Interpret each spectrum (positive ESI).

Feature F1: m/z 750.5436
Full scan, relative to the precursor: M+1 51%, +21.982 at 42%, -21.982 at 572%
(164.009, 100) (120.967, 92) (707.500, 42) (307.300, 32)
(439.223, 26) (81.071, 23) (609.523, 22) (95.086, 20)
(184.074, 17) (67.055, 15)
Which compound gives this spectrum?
Composition C41H78NNaO7P+; not identified further. Observed at 12.5 min. Energy setting: 27.5.
Assigned peaks: 707.500 C39H73NaO7P+ | 609.523 C39H70NaO3+ | 439.223 C21H37NaO6P+ | 307.300 C21H39O+ | 164.009 C2H8NNaO4P+ | 95.086 C7H11+ | 81.071 C6H9+ | 67.055 C5H7+

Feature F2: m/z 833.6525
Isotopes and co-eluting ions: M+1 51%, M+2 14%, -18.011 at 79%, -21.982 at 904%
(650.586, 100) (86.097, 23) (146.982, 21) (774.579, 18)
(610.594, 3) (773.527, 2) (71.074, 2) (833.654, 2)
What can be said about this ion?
Ion C47H91N2NaO6P+, likely [M+Na]+ of C47H91N2O6P; structure open. Observed at 12.5 min. Energy setting: 27.5.
Assigned peaks: 833.654 C47H91N2NaO6P+ precursor | 774.579 C44H82NNaO6P+ | 146.982 C2H5NaO4P+ | 86.097 C5H12N+

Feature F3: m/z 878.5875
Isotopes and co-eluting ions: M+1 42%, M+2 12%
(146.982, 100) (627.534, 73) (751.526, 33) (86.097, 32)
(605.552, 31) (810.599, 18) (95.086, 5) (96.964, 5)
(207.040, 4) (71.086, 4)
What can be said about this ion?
Composition C47H86NNaO10P+; not identified further. Another ion of the same compound would help confirm this. Observed at 12.7 min. Energy setting: 27.5.
Assigned peaks: 751.526 C41H77NaO8P+ | 627.534 C39H72NaO4+ | 207.040 C5H13NaO5P+ | 146.982 C2H5NaO4P+ | 95.086 C7H11+ | 86.097 C5H12N+ | 71.086 C5H11+

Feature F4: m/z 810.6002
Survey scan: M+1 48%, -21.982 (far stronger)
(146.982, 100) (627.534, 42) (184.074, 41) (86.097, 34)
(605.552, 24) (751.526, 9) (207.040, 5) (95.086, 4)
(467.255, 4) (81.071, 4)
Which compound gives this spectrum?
[M+Na]+ of PC 36:1, C44H86NO8P. Another ion of the same compound would help confirm this. Observed at 12.8 min. Energy setting: 27.5.
Assigned peaks: 751.526 C41H77NaO8P+ | 627.534 C39H72NaO4+ | 467.255 C23H41NaO6P+ | 207.040 C5H13NaO5P+ | 146.982 C2H5NaO4P+ | 95.086 C7H11+ | 86.097 C5H12N+

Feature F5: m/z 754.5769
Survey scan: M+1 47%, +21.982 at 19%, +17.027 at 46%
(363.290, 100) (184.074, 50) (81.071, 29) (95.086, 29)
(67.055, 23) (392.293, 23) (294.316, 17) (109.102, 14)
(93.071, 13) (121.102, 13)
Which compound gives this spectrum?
Composition C43H81NO7P+; not identified further. Class: Glycerophospholipids. Observed at 12.8 min. Energy setting: 27.5.
Assigned peaks: 392.293 C20H43NO4P+ | 363.290 C23H39O3+ | 294.316 C20H40N+ | 184.074 C5H15NO4P+ | 121.102 C9H13+ | 109.102 C8H13+ | 95.086 C7H11+ | 93.071 C7H9+ | 81.071 C6H9+ | 67.055 C5H7+

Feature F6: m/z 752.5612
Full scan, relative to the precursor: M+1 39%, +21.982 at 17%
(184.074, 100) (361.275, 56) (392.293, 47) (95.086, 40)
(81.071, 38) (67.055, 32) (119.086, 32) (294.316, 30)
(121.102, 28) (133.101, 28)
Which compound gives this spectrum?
Composition C43H79NO7P+; not identified further. Observed at 12.8 min. Energy setting: 27.5.
Assigned peaks: 392.293 C20H43NO4P+ | 361.275 C23H37O3+ | 294.316 C20H40N+ | 184.074 C5H15NO4P+ | 133.101 C10H13+ | 121.102 C9H13+ | 119.086 C9H11+ | 95.086 C7H11+ | 81.071 C6H9+ | 67.055 C5H7+

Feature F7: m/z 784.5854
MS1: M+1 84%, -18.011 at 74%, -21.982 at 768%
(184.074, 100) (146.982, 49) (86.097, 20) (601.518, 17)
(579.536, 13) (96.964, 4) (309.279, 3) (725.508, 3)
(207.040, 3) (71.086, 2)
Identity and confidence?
Composition C42H84NNaO8P+; not identified further. Observed at 12.9 min. Energy setting: 27.5.
Assigned peaks: 601.518 C37H70NaO4+ | 146.982 C2H5NaO4P+ | 86.097 C5H12N+

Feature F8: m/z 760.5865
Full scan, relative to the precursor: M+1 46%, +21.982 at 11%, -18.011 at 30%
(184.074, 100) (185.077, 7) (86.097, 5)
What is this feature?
PC 34:1, C42H82NO8P, [M+H]+; phosphatidylcholine by its class-specific fragments. Observed at 12.9 min. Energy setting: 27.5.
Assigned peaks: 184.074 C5H15NO4P+ | 86.097 C5H12N+

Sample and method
Source: Homo sapiens
Mass spectrometer: Thermo Q Exactive Orbitrap
Material: adipose tissue
Extract: acetonitrile phase (polar lipids)
Clinical group: healthy
Run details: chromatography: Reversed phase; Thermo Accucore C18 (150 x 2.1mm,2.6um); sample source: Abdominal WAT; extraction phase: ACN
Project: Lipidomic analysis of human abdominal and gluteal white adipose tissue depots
